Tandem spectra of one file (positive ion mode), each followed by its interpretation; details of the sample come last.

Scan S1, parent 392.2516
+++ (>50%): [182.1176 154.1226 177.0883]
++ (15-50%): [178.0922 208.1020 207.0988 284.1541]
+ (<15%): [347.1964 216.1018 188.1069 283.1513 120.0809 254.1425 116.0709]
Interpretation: Not annotated. RT = 314 s

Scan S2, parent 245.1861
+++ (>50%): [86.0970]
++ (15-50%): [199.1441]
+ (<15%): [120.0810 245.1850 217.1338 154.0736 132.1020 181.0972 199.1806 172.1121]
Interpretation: Ion C12H25N2O3+, likely [M+H]+ of C12H24N2O3; structure open. Likely class: Carboxylic acids and derivatives. (p = 0.97). RT = 313 s.
Peaks: 245.1850 precursor; 199.1441 C10H19N2O2+; 132.1020 C6H14NO2+; 120.0810 C8H10N+; 86.0970 C5H12N+
Structure candidates for C12H24N2O3 [M+H]+, most likely first: Leucylleucine, CC(C)CC(N)C(=O)NC(CC(C)C)C(=O)O: 0.30; H-Leu-Ile-OH, CCC(C)C(NC(=O)C(N)CC(C)C)C(=O)O: 0.05; Isoleucylisoleucine, CCC(C)C(N)C(=O)NC(C(=O)O)C(C)CC: 0.03; H-Ile-Leu-OH, CCC(C)C(N)C(=O)NC(CC(C)C)C(=O)O: 0.03; something else: 0.59

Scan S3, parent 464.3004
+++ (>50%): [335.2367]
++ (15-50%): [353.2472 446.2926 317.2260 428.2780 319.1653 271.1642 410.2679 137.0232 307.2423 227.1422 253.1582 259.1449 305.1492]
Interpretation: Tentative composition C26H42NO6+. (p = 0.78). RT = 314 s.
Peaks: 446.2926 C26H40NO5+; 428.2780 C26H38NO4+; 410.2679 C26H36NO3+; 353.2472 C24H33O2+; 335.2367 C24H31O+; 317.2260 C24H29+; 307.2423 C23H31+; 253.1582 C18H21O+; 227.1422 C16H19O+; 137.0232 C7H5O3+

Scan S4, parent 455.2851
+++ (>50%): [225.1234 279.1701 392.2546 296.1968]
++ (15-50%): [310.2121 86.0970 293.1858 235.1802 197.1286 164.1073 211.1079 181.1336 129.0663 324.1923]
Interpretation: The ion is C22H39N4O6+. (p = 0.99). RT = 312 s.
Peaks: 392.2546 C21H34N3O4+; 324.1923 C16H26N3O4+; 310.2121 C16H28N3O3+; 296.1968 C15H26N3O3+; 293.1858 C16H25N2O3+; 279.1701 C15H23N2O3+; 235.1802 C14H23N2O+; 225.1234 C11H17N2O3+; 211.1079 C10H15N2O3+; 197.1286 C10H17N2O2+; 181.1336 C10H17N2O+; 164.1073 C10H14NO+; 129.0663 C5H9N2O2+; 86.0970 C5H12N+

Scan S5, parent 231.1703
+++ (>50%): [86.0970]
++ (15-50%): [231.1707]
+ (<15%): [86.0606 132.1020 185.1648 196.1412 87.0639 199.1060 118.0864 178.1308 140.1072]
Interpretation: The ion is C11H23N2O3+. Likely class: Carboxylic acids and derivatives. (p = 1.00). RT = 315 s.
Peaks: 231.1707 precursor; 185.1648 C10H21N2O+; 132.1020 C6H14NO2+; 86.0970 C5H12N+; 86.0606 C4H8NO+

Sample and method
Organism: Alteromonas
Acquired on: Q Exactive
Medium: iron-free medium
Method: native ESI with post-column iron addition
Extract: PPL SPE, acidified to pH 2
Genotype: wild type
Title: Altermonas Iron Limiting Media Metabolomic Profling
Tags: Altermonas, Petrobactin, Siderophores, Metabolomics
